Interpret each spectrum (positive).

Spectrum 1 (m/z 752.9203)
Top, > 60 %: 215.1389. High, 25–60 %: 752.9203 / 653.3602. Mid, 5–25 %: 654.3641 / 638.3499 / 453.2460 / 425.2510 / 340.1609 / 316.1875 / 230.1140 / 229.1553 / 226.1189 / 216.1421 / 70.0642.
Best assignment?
No confident match or formula. Elutes at 360 s.

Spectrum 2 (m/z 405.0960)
Top, > 60 %: 405.0970 [C23H17O7+ precursor]. Mid, 5–25 %: 387.0863 [C23H15O6+] / 360.0988 [C22H16O5+•] / 359.0918 [C22H15O5+]. Low, ≤ 5 %: 388.0898 / 377.1019 [C22H17O6+] / 361.1049 / 342.0887 / 332.1033 / 331.0968 [C21H15O4+] / 317.1138 / 316.1094 [C21H16O3+•] / 315.1016 [C21H15O3+] / 314.0934.
Annotation?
The ion is C23H17O7+. Elutes at 367 s.

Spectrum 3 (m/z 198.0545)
Top, > 60 %: 198.0549 [C12H8NO2+ precursor]. Mid, 5–25 %: 170.0598 [C11H8NO+] / 115.0542 [C9H7+]. Low, ≤ 5 %: 142.0650 [C10H8N+] / 141.0565 [C10H7N+•] / 116.0492 [C8H6N+].
Identity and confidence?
Ion C12H8NO2+, likely [M+H]+ of C12H7NO2; structure open. Elutes at 376 s.

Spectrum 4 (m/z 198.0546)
Top, > 60 %: 198.0547 [C12H8NO2+ precursor]. Mid, 5–25 %: 170.0592 [C11H8NO+] / 115.0536 [C9H7+]. Low, ≤ 5 %: 171.0632 / 142.0647 [C10H8N+] / 141.0566 / 116.0490 [C8H6N+].
Which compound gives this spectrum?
Ion C12H8NO2+, likely [M+H]+ of C12H7NO2; structure open. Elutes at 379 s.
Structure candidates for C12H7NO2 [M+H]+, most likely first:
3H-Phenoxazin-3-one, O=c1ccc2nc3ccccc3oc-2c1 0.19
something else 0.81

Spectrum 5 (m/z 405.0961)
Top, > 60 %: 405.0963 [C23H17O7+ precursor]. High, 25–60 %: 387.0863 [C23H15O6+] / 359.0913 [C22H15O5+]. Mid, 5–25 %: 388.0898 / 360.0963 / 331.0961 [C21H15O4+] / 314.0928 [C21H14O3+•]. Low, ≤ 5 %: 369.0760 [C23H13O5+] / 361.1060 [C22H17O5+] / 342.0880 / 341.0804 [C22H13O4+] / 332.1016 / 315.1003 [C21H15O3+] / 285.0907 [C20H13O2+].
What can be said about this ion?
The ion is C23H17O7+. Elutes at 380 s.

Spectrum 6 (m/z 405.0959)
Top, > 60 %: 405.0967 [C23H17O7+ precursor]. High, 25–60 %: 387.0862 [C23H15O6+] / 359.0916 [C22H15O5+]. Mid, 5–25 %: 388.0898 / 360.0967 / 331.0969 [C21H15O4+] / 314.0932 [C21H14O3+•]. Low, ≤ 5 %: 369.0760 [C23H13O5+] / 361.1053 [C22H17O5+] / 342.0882 / 341.0811 [C22H13O4+] / 315.1002 [C21H15O3+] / 313.0858 [C21H13O3+] / 285.0909 [C20H13O2+].
What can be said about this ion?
The ion is C23H17O7+. Elutes at 382 s.

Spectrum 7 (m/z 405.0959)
Top, > 60 %: 405.0968 [C23H17O7+ precursor]. High, 25–60 %: 387.0866 [C23H15O6+] / 359.0919 [C22H15O5+]. Mid, 5–25 %: 388.0906 / 360.0966 / 331.0966 [C21H15O4+] / 314.0939 [C21H14O3+•]. Low, ≤ 5 %: 369.0760 [C23H13O5+] / 361.1062 [C22H17O5+] / 342.0882 / 341.0813 / 315.1007 [C21H15O3+] / 313.0863 [C21H13O3+] / 285.0910 [C20H13O2+].
What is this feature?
The ion is C23H17O7+. Elutes at 383 s.

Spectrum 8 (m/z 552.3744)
Top, > 60 %: 552.3743 [C28H50N5O6+ precursor] / 229.1548 [C11H21N2O3+] / 183.1491 [C10H19N2O+] / 70.0643 [C4H8N+]. High, 25–60 %: 230.1133 [C9H16N3O4+] / 211.1440 [C11H19N2O2+] / 86.0959 [C5H12N+]. Mid, 5–25 %: 324.2283 / 230.1580 / 184.1524 / 155.0816 [C7H11N2O2+] / 136.0754 [C8H10NO+] / 126.0552 [C6H8NO2+] / 98.0595 [C5H8NO+].
What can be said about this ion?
Ion C28H50N5O6+, likely [M+H]+ of C28H49N5O6; structure open. Elutes at 386 s.
Structure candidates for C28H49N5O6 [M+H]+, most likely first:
CC(C)CC(N)C(=O)N1CCCC1C(=O)NC(CC(C)C)C(=O)N1CCCC1C(=O)NC(CC(C)C)C(=O)O 0.23
CCC(C)C(N)C(=O)N1CCCC1C(=O)NC(C(=O)N1CCCC1C(=O)NC(C(=O)O)C(C)CC)C(C)CC (in silico) 0.08
something else 0.69

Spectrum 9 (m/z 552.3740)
Top, > 60 %: 552.3744 [C28H50N5O6+ precursor] / 229.1544 [C11H21N2O3+] / 183.1487 [C10H19N2O+] / 70.0643 [C4H8N+]. High, 25–60 %: 211.1438 [C11H19N2O2+] / 86.0957 [C5H12N+]. Mid, 5–25 %: 324.2280 / 230.1573 / 230.1131 [C9H16N3O4+] / 184.1521 / 155.0813 [C7H11N2O2+] / 136.0755 [C8H10NO+] / 126.0546 [C6H8NO2+] / 98.0590 [C5H8NO+].
Identity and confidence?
Ion C28H50N5O6+, likely [M+H]+ of C28H49N5O6; structure open. Elutes at 387 s.
Structure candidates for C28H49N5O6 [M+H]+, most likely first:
CC(C)CC(N)C(=O)N1CCCC1C(=O)NC(CC(C)C)C(=O)N1CCCC1C(=O)NC(CC(C)C)C(=O)O 0.23
CCC(C)C(N)C(=O)N1CCCC1C(=O)NC(C(=O)N1CCCC1C(=O)NC(C(=O)O)C(C)CC)C(C)CC (in silico) 0.08
something else 0.69

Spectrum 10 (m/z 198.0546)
Top, > 60 %: 198.0546 [C12H8NO2+ precursor]. Mid, 5–25 %: 170.0598 [C11H8NO+] / 115.0540 [C9H7+]. Low, ≤ 5 %: 171.0619 / 142.0659.
Best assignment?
Ion C12H8NO2+, likely [M+H]+ of C12H7NO2; structure open. Elutes at 390 s.

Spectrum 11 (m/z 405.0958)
Top, > 60 %: 405.0964 [C23H17O7+ precursor]. High, 25–60 %: 387.0862 [C23H15O6+]. Mid, 5–25 %: 388.0894 / 369.0756 [C23H13O5+] / 360.0965 / 359.0910 [C22H15O5+] / 341.0808 [C22H13O4+] / 331.0961 [C21H15O4+] / 314.0927 [C21H14O3+•] / 285.0904 [C20H13O2+]. Low, ≤ 5 %: 361.1053 [C22H17O5+] / 342.0872 / 287.0039 / 240.9985.
What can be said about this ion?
The ion is C23H17O7+. Elutes at 397 s.

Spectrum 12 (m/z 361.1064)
Top, > 60 %: 361.1066 [C22H17O5+ precursor]. Mid, 5–25 %: 316.1091 [C21H16O3+•] / 315.1012 [C21H15O3+] / 315.0500. Low, ≤ 5 %: 343.0976 / 317.1139 / 268.0540 / 267.0481 / 249.0906 [C17H13O2+].
Best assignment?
Ion C22H17O5+, likely [M+H]+ of C22H16O5; structure open. Elutes at 400 s.
Structure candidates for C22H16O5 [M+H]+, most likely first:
Cc1ccc2c(c1C)C(=O)OC21c2ccc(O)cc2Oc2cc(O)ccc21 0.04
CC1C=CC2=C(C=C1)C1(OC2=O)c2ccc(O)cc2Oc2cc(O)ccc21 0.04
Cc1c(O)ccc2c1Oc1c(ccc(O)c1C)C21OC(=O)c2ccccc21 0.04
Cc1cc2c(cc1C)C1(OC2=O)c2ccc(O)cc2Oc2cc(O)ccc21 0.04
CCc1ccc2c(c1)C1(OC2=O)c2ccc(O)cc2Oc2cc(O)ccc21 0.03
something else 0.81

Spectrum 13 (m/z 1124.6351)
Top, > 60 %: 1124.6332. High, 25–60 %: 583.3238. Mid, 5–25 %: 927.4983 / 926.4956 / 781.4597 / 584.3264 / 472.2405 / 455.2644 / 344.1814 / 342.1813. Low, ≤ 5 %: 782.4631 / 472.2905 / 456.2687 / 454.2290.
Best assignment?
No confident match or formula. Elutes at 405 s.

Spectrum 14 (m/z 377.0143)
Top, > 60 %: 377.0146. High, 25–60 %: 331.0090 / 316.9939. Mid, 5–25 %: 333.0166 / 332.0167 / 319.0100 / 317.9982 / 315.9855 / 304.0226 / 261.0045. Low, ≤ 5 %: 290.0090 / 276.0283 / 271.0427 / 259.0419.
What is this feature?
Unknown. Elutes at 406 s.

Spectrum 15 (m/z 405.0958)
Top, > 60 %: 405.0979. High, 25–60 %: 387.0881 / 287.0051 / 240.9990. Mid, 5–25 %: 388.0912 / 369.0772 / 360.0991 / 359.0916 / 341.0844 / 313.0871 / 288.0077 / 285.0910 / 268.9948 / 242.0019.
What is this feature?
No annotation. Elutes at 411 s.

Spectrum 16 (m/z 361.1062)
Top, > 60 %: 361.1073 [C22H17O5+ precursor]. Mid, 5–25 %: 317.1154 / 316.1095 [C21H16O3+•] / 315.1027. Low, ≤ 5 %: 344.1011 / 343.0970 / 333.1114 / 318.1197 / 315.0501 / 301.0842 / 299.1064 / 287.1060 [C20H15O2+] / 267.0477 / 249.0910.
Annotation?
Ion C22H17O5+, likely [M+H]+ of C22H16O5; structure open. Elutes at 412 s.
Structure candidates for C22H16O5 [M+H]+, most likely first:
Cc1ccc2c(c1C)C(=O)OC21c2ccc(O)cc2Oc2cc(O)ccc21 0.09
CC1C=CC2=C(C=C1)C1(OC2=O)c2ccc(O)cc2Oc2cc(O)ccc21 0.05
Cc1c(O)ccc2c1Oc1c(ccc(O)c1C)C21OC(=O)c2ccccc21 0.05
Cc1cc2c(cc1C)C1(OC2=O)c2ccc(O)cc2Oc2cc(O)ccc21 0.04
CCc1ccc2c(c1)C1(OC2=O)c2ccc(O)cc2Oc2cc(O)ccc21 0.03
something else 0.74

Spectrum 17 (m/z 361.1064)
Top, > 60 %: 361.1066 [C22H17O5+ precursor]. Mid, 5–25 %: 317.1151 / 316.1088 [C21H16O3+•] / 315.1013 [C21H15O3+]. Low, ≤ 5 %: 344.1013 / 343.0969 [C22H15O4+] / 333.1132 / 318.1188 / 315.0500 / 301.0858 / 299.1071 [C21H15O2+] / 287.1062 [C20H15O2+] / 268.0567 / 249.0903 [C17H13O2+].
What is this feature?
The ion is C22H17O5+. Elutes at 414 s.

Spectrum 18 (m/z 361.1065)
Top, > 60 %: 361.1072 [C22H17O5+ precursor]. Mid, 5–25 %: 317.1153 / 316.1095 [C21H16O3+•] / 315.1015 [C21H15O3+]. Low, ≤ 5 %: 344.1020 / 343.0968 [C22H15O4+] / 333.1140 / 318.1189 / 315.0511 / 301.0869 / 299.1071 / 288.1166 / 287.1070 [C20H15O2+] / 249.0905.
Best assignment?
The ion is C22H17O5+. Elutes at 415 s.

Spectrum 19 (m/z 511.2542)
Top, > 60 %: 255.1125 [C15H15N2O2+] / 227.1176 [C14H15N2O+]. High, 25–60 %: 283.1067 [C16H15N2O3+]. Mid, 5–25 %: 380.1588 [C21H22N3O4+] / 284.1132 [C13H18NO6+] / 256.1166 / 229.1538 [C11H21N2O3+] / 228.1201 / 130.0646 [C9H8N+] / 70.0639 [C4H8N+].
Which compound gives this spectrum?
Ion C27H35N4O6+, likely [M+H]+ of C27H34N4O6; structure open. Elutes at 418 s.

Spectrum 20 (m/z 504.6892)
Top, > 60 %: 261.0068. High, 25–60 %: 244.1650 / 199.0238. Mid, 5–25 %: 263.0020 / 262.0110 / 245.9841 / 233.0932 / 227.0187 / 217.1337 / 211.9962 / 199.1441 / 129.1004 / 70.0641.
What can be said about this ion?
No confident match or formula. Elutes at 419 s.

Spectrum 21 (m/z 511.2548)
Top, > 60 %: 255.1127 [C15H15N2O2+] / 227.1177 [C14H15N2O+]. High, 25–60 %: 283.1075 [C16H15N2O3+]. Mid, 5–25 %: 380.1600 [C21H22N3O4+] / 284.1110 / 256.1167 / 229.1546 [C11H21N2O3+] / 228.1211 / 130.0650 [C9H8N+] / 70.0643 [C4H8N+]. Low, ≤ 5 %: 261.0056.
Which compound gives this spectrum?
Ion C27H35N4O6+, likely [M+H]+ of C27H34N4O6; structure open. Elutes at 420 s.

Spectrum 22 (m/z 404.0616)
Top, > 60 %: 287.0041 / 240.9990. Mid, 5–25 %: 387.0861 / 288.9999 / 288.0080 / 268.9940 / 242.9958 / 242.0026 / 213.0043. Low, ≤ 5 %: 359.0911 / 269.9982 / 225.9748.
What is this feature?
Unknown. Elutes at 424 s.

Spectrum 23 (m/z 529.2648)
Top, > 60 %: 255.1130 [C15H15N2O2+] / 227.1181 [C14H15N2O+]. High, 25–60 %: 341.2435 / 283.1081 [C19H13N3+•] / 229.1551 / 171.1492 [C9H19N2O+] / 154.1227 [C9H16NO+]. Mid, 5–25 %: 380.1605 / 342.2471 / 284.1114 / 256.1156 / 228.1215 / 130.0648 [C9H8N+] / 70.0642 [C4H8N+].
Best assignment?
The ion is C27H37N4O7+. Another ion of the same compound would help confirm this. Elutes at 429 s.

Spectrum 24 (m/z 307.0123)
Top, > 60 %: 261.0070 [C10H13O2S3+]. High, 25–60 %: 211.9957 [C9H8O2S2+•] / 199.0241 [C9H11OS2+]. Mid, 5–25 %: 289.0024 [C11H13O3S3+] / 263.0034 / 262.0107 / 245.9843 / 230.9596 [C8H7O2S3+] / 227.0195 [C10H11O2S2+] / 214.0104 / 213.0012 / 171.0289 [C8H11S2+] / 115.0744 / 87.0436.
Annotation?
C11H14O4S3, [M+H]+, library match (level 2). SMILES CSc1c(O)c(SC)c(SC)c(O)c1CC(=O)O Isomers are not excluded. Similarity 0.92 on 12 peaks. Elutes at 432 s.

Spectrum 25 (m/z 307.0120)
Top, > 60 %: 261.0072 [C10H13O2S3+]. High, 25–60 %: 211.9960 [C9H8O2S2+•] / 199.0243 [C9H11OS2+]. Mid, 5–25 %: 289.0023 [C11H13O3S3+] / 263.0025 / 262.0098 / 245.9837 [C9H10O2S3+•] / 230.9586 [C8H7O2S3+] / 227.0191 [C10H11O2S2+] / 213.0027 [C9H9O2S2+] / 184.0020 / 171.0284 [C8H11S2+]. Low, ≤ 5 %: 124.0343 / 123.0256.
What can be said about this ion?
[M+H]+ of C11H14O4S3; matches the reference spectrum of CSc1c(O)c(SC)c(SC)c(O)c1CC(=O)O. No standard was run, so an isomer is possible. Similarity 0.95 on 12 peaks. Elutes at 433 s.

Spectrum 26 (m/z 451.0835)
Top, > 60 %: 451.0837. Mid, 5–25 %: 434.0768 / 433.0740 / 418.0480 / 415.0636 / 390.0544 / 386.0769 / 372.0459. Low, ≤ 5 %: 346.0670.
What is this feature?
Not annotated. Elutes at 436 s.

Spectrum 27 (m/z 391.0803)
Top, > 60 %: 391.0809 [C22H15O7+ precursor]. High, 25–60 %: 327.0649 [C21H11O4+] / 271.0748 [C19H11O2+]. Mid, 5–25 %: 373.0715 / 355.0599 / 345.0773 / 328.0694 / 301.0499 / 300.0748 / 299.0705 [C20H11O3+] / 272.0783.
Identity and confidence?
The ion is C22H15O7+. Elutes at 437 s.

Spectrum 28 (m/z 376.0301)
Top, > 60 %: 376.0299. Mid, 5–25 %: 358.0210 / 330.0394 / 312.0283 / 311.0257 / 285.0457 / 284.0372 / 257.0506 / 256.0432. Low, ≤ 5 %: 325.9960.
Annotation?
No confident match or formula. Elutes at 439 s.

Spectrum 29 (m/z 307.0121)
Top, > 60 %: 261.0069 [C10H13O2S3+]. High, 25–60 %: 211.9956 [C9H8O2S2+•] / 199.0246 [C9H11OS2+]. Mid, 5–25 %: 289.0024 [C11H13O3S3+] / 263.0028 / 262.0086 / 245.9837 [C9H10O2S3+•] / 230.9596 [C8H7O2S3+] / 227.0197 [C10H11O2S2+] / 213.0031 [C9H9O2S2+] / 184.0013 / 171.0293 [C8H11S2+] / 138.0485. Low, ≤ 5 %: 124.0347.
What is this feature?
[M+H]+ of C11H14O4S3; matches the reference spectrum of S(C)c1c(O)c(CC(=O)O)c(SC)c(O)c1SC. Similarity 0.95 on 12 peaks. Elutes at 440 s.

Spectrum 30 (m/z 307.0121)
Top, > 60 %: 261.0071 [C10H13O2S3+]. High, 25–60 %: 211.9959 [C9H8O2S2+•] / 199.0243 [C9H11OS2+]. Mid, 5–25 %: 263.0035 / 262.0095 / 245.9833 [C9H10O2S3+•] / 230.9625 / 227.0196 [C10H11O2S2+] / 213.0017 / 184.0006 / 171.0290 [C8H11S2+] / 138.0500 / 123.0256. Low, ≤ 5 %: 289.0015 [C11H13O3S3+].
What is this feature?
[M+H]+ of C11H14O4S3; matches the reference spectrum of c1(O)c(SC)c(CC(=O)O)c(O)c(SC)c1SC. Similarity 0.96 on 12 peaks. Elutes at 442 s.

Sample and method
Organism or sample type: Burkholderia cenocepacia
Acquired on: impact II
This injection: genotype: wild type; extract: C18 SPE; strain: J2315; method: positive mode, impact II; medium: M9 minimal medium
Title: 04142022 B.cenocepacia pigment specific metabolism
